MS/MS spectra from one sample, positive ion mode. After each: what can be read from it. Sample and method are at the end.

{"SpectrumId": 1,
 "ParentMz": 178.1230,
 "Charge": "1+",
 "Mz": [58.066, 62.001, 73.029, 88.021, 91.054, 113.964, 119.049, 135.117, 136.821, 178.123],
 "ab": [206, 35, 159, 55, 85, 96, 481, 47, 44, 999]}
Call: Composition C11H16NO+; not identified further. Estimated probability 1.00. RT 334 s.
Annotated peaks: 178.123 = C11H16NO+ (precursor); 135.117 = C10H15+ (HNCO lost); 119.049 = C8H7O+ (C3H9N lost); 91.054 = C7H7+ (C4H9NO lost); 58.066 = C3H8N+ (C8H8O lost)
Candidates for C11H16NO [M]+, with the chance of each: trimethyl(phenacyl)azanium, C[N+](C)(C)CC(=O)c1ccccc1, p=0.26; (2-formylphenyl)methyl-trimethylazanium, C[N+](C)(C)Cc1ccccc1C=O, p=0.20; (3-formylphenyl)methyl-trimethylazanium, C[N+](C)(C)Cc1cccc(C=O)c1, p=0.13; [(E)-2-(4-hydroxyphenyl)ethenyl]-trimethylazanium, C[N+](C)(C)C=Cc1ccc(O)cc1, p=0.12; (4-formylphenyl)methyl-trimethylazanium, C[N+](C)(C)Cc1ccc(C=O)cc1, p=0.05; other, p=0.24

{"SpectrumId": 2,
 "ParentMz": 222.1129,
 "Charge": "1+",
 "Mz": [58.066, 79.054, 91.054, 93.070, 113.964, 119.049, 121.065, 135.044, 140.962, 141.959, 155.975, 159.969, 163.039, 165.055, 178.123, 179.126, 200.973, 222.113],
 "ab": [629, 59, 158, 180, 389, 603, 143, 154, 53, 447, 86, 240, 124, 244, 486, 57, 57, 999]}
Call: Composition C12H16NO3+; not identified further. Estimated probability 1.00. RT 334 s.
Annotated peaks: 222.113 = C12H16NO3+ (precursor); 178.123 = C11H16NO+ (CO2 lost); 165.055 = C9H9O3+ (C3H7N lost); 163.039 = C9H7O3+ (C3H9N lost); 135.044 = C8H7O2+ (C4H9NO lost); 121.065 = C8H9O+ (C4H7NO2 lost); 119.049 = C8H7O+ (C4H9NO2 lost); 93.070 = C7H9+ (C5H7NO3 lost); 91.054 = C7H7+ (C5H9NO3 lost); 79.054 = C6H7+ (C6H9NO3 lost); 58.066 = C3H8N+ (C9H8O3 lost)

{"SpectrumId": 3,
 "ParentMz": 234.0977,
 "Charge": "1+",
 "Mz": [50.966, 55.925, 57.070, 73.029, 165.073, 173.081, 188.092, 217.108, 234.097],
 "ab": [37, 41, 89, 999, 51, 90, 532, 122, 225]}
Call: Composition C9H16NO6+; not identified further. Likely class: Carboxylic acids and derivatives. Estimated probability 0.99. RT 335 s.
Annotated peaks: 234.097 = C9H16NO6+ (precursor); 188.092 = C8H14NO4+ (CH2O2 lost); 173.081 = C8H13O4+ (CH3NO2 lost); 73.029 = C3H5O2+ (C6H11NO4 lost); 57.070 = C4H9+ (C5H7NO6 lost)
Candidates for C9H15NO6 [M+H]+, with the chance of each: 2-[bis(2-formyloxyethyl)amino]ethyl formate, O=COCCN(CCOC=O)CCOC=O, p=0.42; 3-[bis(2-formyloxyethyl)amino]propanoic acid, O=COCCN(CCOC=O)CCC(=O)O, p=0.05; 3-[bis(2-carboxyethyl)amino]propanoic acid, O=C(O)CCN(CCC(=O)O)CCC(=O)O, p=0.04; other, p=0.49

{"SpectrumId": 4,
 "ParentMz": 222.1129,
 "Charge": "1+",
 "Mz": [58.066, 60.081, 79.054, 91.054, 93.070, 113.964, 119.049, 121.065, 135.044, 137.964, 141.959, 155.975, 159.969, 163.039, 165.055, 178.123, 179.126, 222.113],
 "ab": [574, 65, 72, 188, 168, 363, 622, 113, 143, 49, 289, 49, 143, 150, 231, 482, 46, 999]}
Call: Composition C12H16NO3+; not identified further. Estimated probability 1.00. RT 344 s.
Annotated peaks: 222.113 = C12H16NO3+ (precursor); 178.123 = C11H16NO+ (CO2 lost); 165.055 = C9H9O3+ (C3H7N lost); 163.039 = C9H7O3+ (C3H9N lost); 135.044 = C8H7O2+ (C4H9NO lost); 121.065 = C8H9O+ (C4H7NO2 lost); 119.049 = C8H7O+ (C4H9NO2 lost); 93.070 = C7H9+ (C5H7NO3 lost); 91.054 = C7H7+ (C5H9NO3 lost); 79.054 = C6H7+ (C6H9NO3 lost); 60.081 = C3H10N+ (C9H6O3 lost); 58.066 = C3H8N+ (C9H8O3 lost)

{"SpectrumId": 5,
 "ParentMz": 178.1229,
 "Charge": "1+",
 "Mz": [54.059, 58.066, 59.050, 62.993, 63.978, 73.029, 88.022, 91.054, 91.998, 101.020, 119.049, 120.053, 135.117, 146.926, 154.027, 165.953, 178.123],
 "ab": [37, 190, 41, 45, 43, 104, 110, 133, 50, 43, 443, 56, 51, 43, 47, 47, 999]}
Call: Composition C11H16NO+; not identified further. Estimated probability 1.00. RT 353 s.
Annotated peaks: 178.123 = C11H16NO+ (precursor); 135.117 = C10H15+ (HNCO lost); 119.049 = C8H7O+ (C3H9N lost); 91.054 = C7H7+ (C4H9NO lost); 59.050 = C3H7O+ (C8H9N lost); 58.066 = C3H8N+ (C8H8O lost)
Candidates for C11H16NO [M]+, with the chance of each: trimethyl(phenacyl)azanium, C[N+](C)(C)CC(=O)c1ccccc1, p=0.26; (2-formylphenyl)methyl-trimethylazanium, C[N+](C)(C)Cc1ccccc1C=O, p=0.20; (3-formylphenyl)methyl-trimethylazanium, C[N+](C)(C)Cc1cccc(C=O)c1, p=0.13; [(E)-2-(4-hydroxyphenyl)ethenyl]-trimethylazanium, C[N+](C)(C)C=Cc1ccc(O)cc1, p=0.12; (4-formylphenyl)methyl-trimethylazanium, C[N+](C)(C)Cc1ccc(C=O)cc1, p=0.05; other, p=0.24

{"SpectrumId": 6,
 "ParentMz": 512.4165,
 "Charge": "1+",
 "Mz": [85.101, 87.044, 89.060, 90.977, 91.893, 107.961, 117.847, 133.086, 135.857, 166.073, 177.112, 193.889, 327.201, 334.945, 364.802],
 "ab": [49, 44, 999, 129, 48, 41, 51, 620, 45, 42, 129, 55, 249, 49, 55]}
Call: Likely formula C26H54O8 ([M+NH4]+, ion C26H58NO8+). Likely class: Organooxygen compounds. Estimated probability 0.94. RT 355 s.
Annotated peaks: 327.201 = C14H31O8+ (C12H27N lost); 177.112 = C8H17O4+; 133.086 = C6H13O3+; 89.060 = C4H9O2+; 87.044 = C4H7O2+; 85.101 = C6H13+
Candidates for C26H54O8 [M+NH4]+, with the chance of each: Dodecylheptaglycol, CCCCCCCCCCCCOCCOCCOCCOCCOCCOCCOCCO, p=0.30; CCCCCCCCCCC(C)OCCOCCOCCOCCOCCOCCOCCO (in silico), p=0.05; other, p=0.65

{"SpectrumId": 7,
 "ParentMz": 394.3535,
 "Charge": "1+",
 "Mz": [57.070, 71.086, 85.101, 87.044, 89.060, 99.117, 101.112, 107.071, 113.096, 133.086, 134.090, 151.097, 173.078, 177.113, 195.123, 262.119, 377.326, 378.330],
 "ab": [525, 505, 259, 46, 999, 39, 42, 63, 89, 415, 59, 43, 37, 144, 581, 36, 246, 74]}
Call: Likely formula C21H44O5 ([M+NH4]+, ion C21H48NO5+). Likely class: Organooxygen compounds. Estimated probability 0.98. RT 356 s.
Annotated peaks: 377.326 = C21H45O5+ (NH3 lost); 195.123 = C8H19O5+ (C13H29N lost); 151.097 = C6H15O4+; 113.096 = C7H13O+; 107.071 = C4H11O3+; 87.044 = C4H7O2+; 85.101 = C6H13+; 71.086 = C5H11+; 57.070 = C4H9+
Candidates for C21H44O5 [M+NH4]+, with the chance of each: 2-[2-[2-(2-tridecoxyethoxy)ethoxy]ethoxy]ethanol, CCCCCCCCCCCCCOCCOCCOCCOCCO, p=0.30; 2-[2-[2-[2-(11-methyldodecoxy)ethoxy]ethoxy]ethoxy]ethanol, CC(C)CCCCCCCCCCOCCOCCOCCOCCO, p=0.05; other, p=0.65

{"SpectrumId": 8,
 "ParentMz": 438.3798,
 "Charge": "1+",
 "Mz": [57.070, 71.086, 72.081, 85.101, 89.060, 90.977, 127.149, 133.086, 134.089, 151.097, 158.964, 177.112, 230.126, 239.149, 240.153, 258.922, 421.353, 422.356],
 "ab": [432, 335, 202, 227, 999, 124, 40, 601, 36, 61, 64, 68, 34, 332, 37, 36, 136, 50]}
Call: Composition C23H52NO6+; not identified further. Likely class: Organooxygen compounds. Estimated probability 1.00. RT 356 s.
Annotated peaks: 421.353 = C23H49O6+ (NH3 lost); 239.149 = C10H23O6+ (C13H29N lost); 151.097 = C6H15O4+; 85.101 = C6H13+; 71.086 = C5H11+; 57.070 = C4H9+

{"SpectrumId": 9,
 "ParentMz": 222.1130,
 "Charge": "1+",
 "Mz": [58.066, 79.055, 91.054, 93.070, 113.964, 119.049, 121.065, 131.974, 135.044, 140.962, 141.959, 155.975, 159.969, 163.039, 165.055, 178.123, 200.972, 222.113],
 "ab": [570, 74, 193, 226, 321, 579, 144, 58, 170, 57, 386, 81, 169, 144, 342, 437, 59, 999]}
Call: Composition C12H16NO3+; not identified further. Estimated probability 1.00. RT 357 s.
Annotated peaks: 222.113 = C12H16NO3+ (precursor); 178.123 = C11H16NO+ (CO2 lost); 165.055 = C9H9O3+ (C3H7N lost); 163.039 = C9H7O3+ (C3H9N lost); 135.044 = C8H7O2+ (C4H9NO lost); 121.065 = C8H9O+ (C4H7NO2 lost); 119.049 = C8H7O+ (C4H9NO2 lost); 93.070 = C7H9+ (C5H7NO3 lost); 91.054 = C7H7+ (C5H9NO3 lost); 79.055 = C6H7+ (C6H9NO3 lost); 58.066 = C3H8N+ (C9H8O3 lost)

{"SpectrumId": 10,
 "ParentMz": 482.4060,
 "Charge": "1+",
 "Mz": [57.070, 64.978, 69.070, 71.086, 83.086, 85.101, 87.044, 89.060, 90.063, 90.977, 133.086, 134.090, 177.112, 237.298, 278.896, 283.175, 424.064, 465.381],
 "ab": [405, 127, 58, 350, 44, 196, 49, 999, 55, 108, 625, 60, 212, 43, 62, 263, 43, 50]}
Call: Likely formula C25H52O7 ([M+NH4]+, ion C25H56NO7+). Likely class: Organooxygen compounds. Estimated probability 0.97. RT 359 s.
Annotated peaks: 465.381 = C25H53O7+ (NH3 lost); 283.175 = C12H27O7+ (C13H29N lost); 87.044 = C4H7O2+; 85.101 = C6H13+; 83.086 = C6H11+; 71.086 = C5H11+; 69.070 = C5H9+; 57.070 = C4H9+
Candidates for C25H52O7 [M+NH4]+, with the chance of each: CCCCCCCCCCCCCOCCOCCOCCOCCOCCOCCO, p=0.30; CC(C)CCCCCCCCCCOCCOCCOCCOCCOCCOCCO, p=0.11; other, p=0.59

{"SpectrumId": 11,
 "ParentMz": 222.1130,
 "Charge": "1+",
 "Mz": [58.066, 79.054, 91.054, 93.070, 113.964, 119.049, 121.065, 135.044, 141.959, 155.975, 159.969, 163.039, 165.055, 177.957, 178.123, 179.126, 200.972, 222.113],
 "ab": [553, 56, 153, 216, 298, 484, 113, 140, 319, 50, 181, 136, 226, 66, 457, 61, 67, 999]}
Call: Composition C12H16NO3+; not identified further. Estimated probability 1.00. RT 367 s.
Annotated peaks: 222.113 = C12H16NO3+ (precursor); 178.123 = C11H16NO+ (CO2 lost); 165.055 = C9H9O3+ (C3H7N lost); 163.039 = C9H7O3+ (C3H9N lost); 135.044 = C8H7O2+ (C4H9NO lost); 121.065 = C8H9O+ (C4H7NO2 lost); 119.049 = C8H7O+ (C4H9NO2 lost); 93.070 = C7H9+ (C5H7NO3 lost); 91.054 = C7H7+ (C5H9NO3 lost); 79.054 = C6H7+ (C6H9NO3 lost); 58.066 = C3H8N+ (C9H8O3 lost)

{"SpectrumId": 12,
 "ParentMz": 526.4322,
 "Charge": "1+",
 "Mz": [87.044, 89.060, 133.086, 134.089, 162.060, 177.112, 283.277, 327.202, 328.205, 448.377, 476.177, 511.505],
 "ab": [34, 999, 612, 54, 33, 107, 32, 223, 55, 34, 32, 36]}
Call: Likely formula C27H56O8 ([M+NH4]+, ion C27H60NO8+). Likely class: Organooxygen compounds. Estimated probability 0.96. RT 374 s.
Annotated peaks: 327.202 = C14H31O8+ (C13H29N lost)
Candidates for C27H56O8 [M+NH4]+, with the chance of each: CCCCCCCCCCCCCOCCOCCOCCOCCOCCOCCOCCO, p=0.19; CCCCCCCCCCCC(C)OCCOCCOCCOCCOCCOCCOCCO (in silico), p=0.10; other, p=0.71

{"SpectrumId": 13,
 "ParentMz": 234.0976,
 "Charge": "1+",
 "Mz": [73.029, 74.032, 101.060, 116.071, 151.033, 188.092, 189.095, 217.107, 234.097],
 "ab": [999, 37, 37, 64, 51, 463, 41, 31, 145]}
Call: Composition C9H16NO6+; not identified further. Estimated probability 0.99. RT 375 s.
Annotated peaks: 234.097 = C9H16NO6+ (precursor); 188.092 = C8H14NO4+ (CH2O2 lost); 116.071 = C5H10NO2+ (C4H6O4 lost); 73.029 = C3H5O2+ (C6H11NO4 lost)
Candidates for C9H15NO6 [M+H]+, with the chance of each: 2-[bis(2-formyloxyethyl)amino]ethyl formate, O=COCCN(CCOC=O)CCOC=O, p=0.42; 3-[bis(2-formyloxyethyl)amino]propanoic acid, O=COCCN(CCOC=O)CCC(=O)O, p=0.05; 3-[bis(2-carboxyethyl)amino]propanoic acid, O=C(O)CCN(CCC(=O)O)CCC(=O)O, p=0.04; other, p=0.49

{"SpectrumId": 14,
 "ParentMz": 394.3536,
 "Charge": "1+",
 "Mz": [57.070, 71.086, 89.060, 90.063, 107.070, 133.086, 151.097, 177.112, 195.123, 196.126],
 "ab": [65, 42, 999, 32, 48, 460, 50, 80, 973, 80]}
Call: Likely formula C21H44O5 ([M+NH4]+, ion C21H48NO5+). Estimated probability 0.98. RT 376 s.
Annotated peaks: 195.123 = C8H19O5+ (C13H29N lost); 151.097 = C6H15O4+; 107.070 = C4H11O3+; 71.086 = C5H11+; 57.070 = C4H9+
Candidates for C21H44O5 [M+NH4]+, with the chance of each: 2-[2-[2-(2-tridecoxyethoxy)ethoxy]ethoxy]ethanol, CCCCCCCCCCCCCOCCOCCOCCOCCO, p=0.13; 2-[2-[2-(2-tridecan-7-yloxyethoxy)ethoxy]ethoxy]ethanol, CCCCCCC(CCCCCC)OCCOCCOCCOCCO, p=0.06; CCCCCCCCCCCC(C)OCCOCCOCCOCCO (in silico), p=0.04; other, p=0.77

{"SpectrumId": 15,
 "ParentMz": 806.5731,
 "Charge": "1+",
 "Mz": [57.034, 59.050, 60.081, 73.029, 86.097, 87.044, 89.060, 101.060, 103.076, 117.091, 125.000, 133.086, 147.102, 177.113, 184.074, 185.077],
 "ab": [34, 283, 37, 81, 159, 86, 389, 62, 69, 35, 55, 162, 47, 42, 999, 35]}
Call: Level 3: PC 38:6 | C46H80NO8P | [M+H]+. RT 377 s.
Annotated peaks: 184.074 = C5H15NO4P+; 147.102 = C7H15O3+; 125.000 = C2H6O4P+; 103.076 = C5H11O2+; 101.060 = C5H9O2+; 87.044 = C4H7O2+; 86.097 = C5H12N+; 73.029 = C3H5O2+; 59.050 = C3H7O+

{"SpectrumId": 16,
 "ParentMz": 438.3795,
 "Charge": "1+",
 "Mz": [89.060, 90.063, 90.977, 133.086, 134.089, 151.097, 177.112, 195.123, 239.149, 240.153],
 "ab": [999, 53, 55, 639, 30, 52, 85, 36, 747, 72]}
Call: Likely formula C23H48O6 ([M+NH4]+, ion C23H52NO6+). Likely class: Organooxygen compounds. Estimated probability 0.90. RT 377 s.
Annotated peaks: 239.149 = C10H23O6+ (C13H29N lost); 151.097 = C6H15O4+
Candidates for C23H48O6 [M+NH4]+, with the chance of each: 2-[2-[2-[2-(2-tridecoxyethoxy)ethoxy]ethoxy]ethoxy]ethanol, CCCCCCCCCCCCCOCCOCCOCCOCCOCCO, p=0.13; CCCCCCCCCCCC(C)OCCOCCOCCOCCOCCO (in silico), p=0.08; CCCCCCCC(CCCCC)OCCOCCOCCOCCOCCO, p=0.03; other, p=0.76

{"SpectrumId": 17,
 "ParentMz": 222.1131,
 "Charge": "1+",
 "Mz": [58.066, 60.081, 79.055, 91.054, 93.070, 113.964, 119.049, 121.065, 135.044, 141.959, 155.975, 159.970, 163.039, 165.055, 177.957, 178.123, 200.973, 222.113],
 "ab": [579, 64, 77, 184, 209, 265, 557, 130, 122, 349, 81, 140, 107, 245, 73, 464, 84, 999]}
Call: Composition C12H16NO3+; not identified further. Estimated probability 1.00. RT 378 s.
Annotated peaks: 222.113 = C12H16NO3+ (precursor); 178.123 = C11H16NO+ (CO2 lost); 165.055 = C9H9O3+ (C3H7N lost); 163.039 = C9H7O3+ (C3H9N lost); 135.044 = C8H7O2+ (C4H9NO lost); 121.065 = C8H9O+ (C4H7NO2 lost); 119.049 = C8H7O+ (C4H9NO2 lost); 93.070 = C7H9+ (C5H7NO3 lost); 91.054 = C7H7+ (C5H9NO3 lost); 79.055 = C6H7+ (C6H9NO3 lost); 60.081 = C3H10N+ (C9H6O3 lost); 58.066 = C3H8N+ (C9H8O3 lost)

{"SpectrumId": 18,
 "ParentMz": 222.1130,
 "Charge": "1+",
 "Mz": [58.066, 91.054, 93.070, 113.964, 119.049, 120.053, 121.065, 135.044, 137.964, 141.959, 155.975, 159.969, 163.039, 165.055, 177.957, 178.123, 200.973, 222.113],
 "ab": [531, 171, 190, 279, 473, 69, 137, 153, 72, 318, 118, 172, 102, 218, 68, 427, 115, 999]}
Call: Composition C12H16NO3+; not identified further. Estimated probability 1.00. RT 388 s.
Annotated peaks: 222.113 = C12H16NO3+ (precursor); 178.123 = C11H16NO+ (CO2 lost); 165.055 = C9H9O3+ (C3H7N lost); 163.039 = C9H7O3+ (C3H9N lost); 135.044 = C8H7O2+ (C4H9NO lost); 121.065 = C8H9O+ (C4H7NO2 lost); 119.049 = C8H7O+ (C4H9NO2 lost); 93.070 = C7H9+ (C5H7NO3 lost); 91.054 = C7H7+ (C5H9NO3 lost); 58.066 = C3H8N+ (C9H8O3 lost)

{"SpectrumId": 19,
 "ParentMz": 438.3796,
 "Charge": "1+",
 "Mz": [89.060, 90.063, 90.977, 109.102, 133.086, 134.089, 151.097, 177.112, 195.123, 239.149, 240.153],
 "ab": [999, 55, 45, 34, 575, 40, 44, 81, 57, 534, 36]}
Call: Likely formula C23H48O6 ([M+NH4]+, ion C23H52NO6+). Likely class: Organooxygen compounds. Estimated probability 0.90. RT 388 s.
Annotated peaks: 239.149 = C10H23O6+ (C13H29N lost); 195.123 = C8H19O5+; 151.097 = C6H15O4+
Candidates for C23H48O6 [M+NH4]+, with the chance of each: 2-[2-[2-[2-(2-tridecoxyethoxy)ethoxy]ethoxy]ethoxy]ethanol, CCCCCCCCCCCCCOCCOCCOCCOCCOCCO, p=0.13; CCCCCCCCCCCC(C)OCCOCCOCCOCCOCCO (in silico), p=0.08; CCCCCCCC(CCCCC)OCCOCCOCCOCCOCCO, p=0.03; other, p=0.76

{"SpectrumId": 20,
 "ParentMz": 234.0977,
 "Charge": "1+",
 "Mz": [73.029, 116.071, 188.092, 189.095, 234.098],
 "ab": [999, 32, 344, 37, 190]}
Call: Composition C9H16NO6+; not identified further. Likely class: Carboxylic acids and derivatives. Estimated probability 0.99. RT 389 s.
Annotated peaks: 234.098 = C9H16NO6+ (precursor); 188.092 = C8H14NO4+ (CH2O2 lost); 73.029 = C3H5O2+ (C6H11NO4 lost)
Candidates for C9H15NO6 [M+H]+, with the chance of each: 2-[bis(2-formyloxyethyl)amino]ethyl formate, O=COCCN(CCOC=O)CCOC=O, p=0.42; 3-[bis(2-formyloxyethyl)amino]propanoic acid, O=COCCN(CCOC=O)CCC(=O)O, p=0.05; 3-[bis(2-carboxyethyl)amino]propanoic acid, O=C(O)CCN(CCC(=O)O)CCC(=O)O, p=0.04; other, p=0.49

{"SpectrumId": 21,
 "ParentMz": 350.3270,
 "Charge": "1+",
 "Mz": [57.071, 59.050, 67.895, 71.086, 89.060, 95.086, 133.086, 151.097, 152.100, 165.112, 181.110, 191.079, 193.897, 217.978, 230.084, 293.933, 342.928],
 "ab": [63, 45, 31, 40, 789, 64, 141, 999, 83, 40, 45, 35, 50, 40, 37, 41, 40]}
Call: Likely formula C19H40O4 ([M+NH4]+, ion C19H44NO4+). Likely class: Organooxygen compounds. Estimated probability 0.93. RT 391 s.
Annotated peaks: 165.112 = C7H17O4+ (C12H27N lost); 151.097 = C6H15O4+ (C13H29N lost); 95.086 = C7H11+; 71.086 = C5H11+; 59.050 = C3H7O+; 57.071 = C4H9+
Candidates for C19H40O4 [M+NH4]+, with the chance of each: 2-[2-(2-tridecoxyethoxy)ethoxy]ethanol, CCCCCCCCCCCCCOCCOCCOCCO, p=0.50; 2-[2-(2-tridecan-2-yloxyethoxy)ethoxy]ethanol, CCCCCCCCCCCC(C)OCCOCCOCCO, p=0.09; other, p=0.41

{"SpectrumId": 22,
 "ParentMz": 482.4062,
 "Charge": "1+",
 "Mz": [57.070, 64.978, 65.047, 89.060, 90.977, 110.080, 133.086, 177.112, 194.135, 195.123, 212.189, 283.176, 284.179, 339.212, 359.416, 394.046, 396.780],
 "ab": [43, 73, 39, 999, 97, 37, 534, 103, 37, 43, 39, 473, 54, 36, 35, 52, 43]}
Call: Likely formula C25H52O7 ([M+NH4]+, ion C25H56NO7+). Likely class: Organooxygen compounds. Estimated probability 0.90. RT 392 s.
Annotated peaks: 283.176 = C12H27O7+ (C13H29N lost); 195.123 = C8H19O5+; 57.070 = C4H9+
Candidates for C25H52O7 [M+NH4]+, with the chance of each: CCCCCCCCCCCCCOCCOCCOCCOCCOCCOCCO, p=0.28; CCCCCCCCCCCC(C)OCCOCCOCCOCCOCCOCCO (in silico), p=0.06; other, p=0.66

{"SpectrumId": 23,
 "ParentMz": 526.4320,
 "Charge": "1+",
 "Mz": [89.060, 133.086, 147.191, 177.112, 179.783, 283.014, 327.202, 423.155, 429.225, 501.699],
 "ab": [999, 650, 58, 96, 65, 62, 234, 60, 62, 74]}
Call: Likely formula C27H56O8 ([M+NH4]+, ion C27H60NO8+). Likely class: Organooxygen compounds. Estimated probability 0.96. RT 396 s.
Annotated peaks: 327.202 = C14H31O8+ (C13H29N lost)
Candidates for C27H56O8 [M+NH4]+, with the chance of each: CCCCCCCCCCCCCOCCOCCOCCOCCOCCOCCOCCO, p=0.19; CCCCCCCCCCCC(C)OCCOCCOCCOCCOCCOCCOCCO (in silico), p=0.10; other, p=0.71

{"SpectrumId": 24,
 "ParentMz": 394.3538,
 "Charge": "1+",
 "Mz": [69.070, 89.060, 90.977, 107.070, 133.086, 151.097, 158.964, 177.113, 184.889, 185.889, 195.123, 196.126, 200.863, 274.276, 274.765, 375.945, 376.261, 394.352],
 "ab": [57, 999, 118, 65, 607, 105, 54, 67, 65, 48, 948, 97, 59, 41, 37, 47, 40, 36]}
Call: Likely formula C21H44O5 ([M+NH4]+, ion C21H48NO5+). Likely class: Organooxygen compounds. Estimated probability 0.96. RT 398 s.
Annotated peaks: 394.352 = C21H48NO5+ (precursor); 195.123 = C8H19O5+ (C13H29N lost); 151.097 = C6H15O4+; 107.070 = C4H11O3+; 69.070 = C5H9+
Candidates for C21H44O5 [M+NH4]+, with the chance of each: 2-[2-[2-(2-tridecoxyethoxy)ethoxy]ethoxy]ethanol, CCCCCCCCCCCCCOCCOCCOCCOCCO, p=0.13; 2-[2-[2-(2-tridecan-7-yloxyethoxy)ethoxy]ethoxy]ethanol, CCCCCCC(CCCCCC)OCCOCCOCCOCCO, p=0.06; CCCCCCCCCCCC(C)OCCOCCOCCOCCO (in silico), p=0.04; other, p=0.77

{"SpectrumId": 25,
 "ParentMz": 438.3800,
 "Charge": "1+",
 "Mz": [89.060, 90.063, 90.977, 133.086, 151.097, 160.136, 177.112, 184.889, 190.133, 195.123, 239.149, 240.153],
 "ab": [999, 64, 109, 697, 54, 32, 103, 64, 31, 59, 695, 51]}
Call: Likely formula C23H48O6 ([M+NH4]+, ion C23H52NO6+). Likely class: Organooxygen compounds. Estimated probability 0.90. RT 399 s.
Annotated peaks: 239.149 = C10H23O6+ (C13H29N lost); 195.123 = C8H19O5+; 151.097 = C6H15O4+
Candidates for C23H48O6 [M+NH4]+, with the chance of each: 2-[2-[2-[2-(2-tridecoxyethoxy)ethoxy]ethoxy]ethoxy]ethanol, CCCCCCCCCCCCCOCCOCCOCCOCCOCCO, p=0.13; CCCCCCCCCCCC(C)OCCOCCOCCOCCOCCO (in silico), p=0.08; CCCCCCCC(CCCCC)OCCOCCOCCOCCOCCO, p=0.03; other, p=0.76

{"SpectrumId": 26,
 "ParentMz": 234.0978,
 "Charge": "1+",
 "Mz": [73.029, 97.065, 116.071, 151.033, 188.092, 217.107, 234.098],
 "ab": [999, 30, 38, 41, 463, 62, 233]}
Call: Composition C9H16NO6+; not identified further. Likely class: Carboxylic acids and derivatives. Estimated probability 0.99. RT 400 s.
Annotated peaks: 234.098 = C9H16NO6+ (precursor); 188.092 = C8H14NO4+ (CH2O2 lost); 73.029 = C3H5O2+ (C6H11NO4 lost)
Candidates for C9H15NO6 [M+H]+, with the chance of each: 2-[bis(2-formyloxyethyl)amino]ethyl formate, O=COCCN(CCOC=O)CCOC=O, p=0.42; 3-[bis(2-formyloxyethyl)amino]propanoic acid, O=COCCN(CCOC=O)CCC(=O)O, p=0.05; 3-[bis(2-carboxyethyl)amino]propanoic acid, O=C(O)CCN(CCC(=O)O)CCC(=O)O, p=0.04; other, p=0.49

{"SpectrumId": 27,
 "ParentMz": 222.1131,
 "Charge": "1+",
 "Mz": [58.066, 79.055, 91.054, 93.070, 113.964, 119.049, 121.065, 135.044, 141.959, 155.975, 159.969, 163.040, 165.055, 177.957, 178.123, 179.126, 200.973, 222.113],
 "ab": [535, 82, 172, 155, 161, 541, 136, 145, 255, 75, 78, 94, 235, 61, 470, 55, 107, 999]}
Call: Composition C12H16NO3+; not identified further. Estimated probability 1.00. RT 401 s.
Annotated peaks: 222.113 = C12H16NO3+ (precursor); 178.123 = C11H16NO+ (CO2 lost); 165.055 = C9H9O3+ (C3H7N lost); 163.040 = C9H7O3+ (C3H9N lost); 135.044 = C8H7O2+ (C4H9NO lost); 121.065 = C8H9O+ (C4H7NO2 lost); 119.049 = C8H7O+ (C4H9NO2 lost); 93.070 = C7H9+ (C5H7NO3 lost); 91.054 = C7H7+ (C5H9NO3 lost); 79.055 = C6H7+ (C6H9NO3 lost); 58.066 = C3H8N+ (C9H8O3 lost)

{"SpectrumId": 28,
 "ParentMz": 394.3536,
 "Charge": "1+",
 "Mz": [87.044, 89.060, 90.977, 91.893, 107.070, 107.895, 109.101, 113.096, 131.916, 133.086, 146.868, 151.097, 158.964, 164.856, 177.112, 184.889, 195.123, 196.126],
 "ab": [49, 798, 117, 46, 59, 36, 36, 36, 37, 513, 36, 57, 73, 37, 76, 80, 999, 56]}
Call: Likely formula C21H44O5 ([M+NH4]+, ion C21H48NO5+). Likely class: Organooxygen compounds. Estimated probability 0.96. RT 409 s.
Annotated peaks: 195.123 = C8H19O5+ (C13H29N lost); 151.097 = C6H15O4+; 107.070 = C4H11O3+; 87.044 = C4H7O2+
Candidates for C21H44O5 [M+NH4]+, with the chance of each: 2-[2-[2-(2-tridecoxyethoxy)ethoxy]ethoxy]ethanol, CCCCCCCCCCCCCOCCOCCOCCOCCO, p=0.13; 2-[2-[2-(2-tridecan-7-yloxyethoxy)ethoxy]ethoxy]ethanol, CCCCCCC(CCCCCC)OCCOCCOCCOCCO, p=0.06; CCCCCCCCCCCC(C)OCCOCCOCCOCCO (in silico), p=0.04; other, p=0.77

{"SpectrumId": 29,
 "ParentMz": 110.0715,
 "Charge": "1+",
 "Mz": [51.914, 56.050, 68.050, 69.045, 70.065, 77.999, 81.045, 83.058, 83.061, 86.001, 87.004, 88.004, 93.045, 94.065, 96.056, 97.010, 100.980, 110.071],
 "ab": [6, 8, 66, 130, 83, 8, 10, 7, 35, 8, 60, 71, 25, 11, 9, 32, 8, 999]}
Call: Composition C5H8N3+; not identified further. Estimated probability 1.00. RT 410 s.
Annotated peaks: 110.071 = C5H8N3+ (precursor); 96.056 = C4H6N3+ (CH2 lost); 93.045 = C5H5N2+ (NH3 lost); 83.061 = C4H7N2+ (HCN lost); 81.045 = C4H5N2+ (CH3N lost); 70.065 = C4H8N+ (CN2 lost); 69.045 = C3H5N2+ (C2H3N lost); 68.050 = C4H6N+ (CH2N2 lost); 56.050 = C3H6N+ (C2H2N2 lost)

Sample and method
Species: Mus musculus
Acquired on: Q Exactive
Material: feces
Method: C18 positive mode DDA Q Exactive
Project: Maternal Infant Mouse Antibiotics
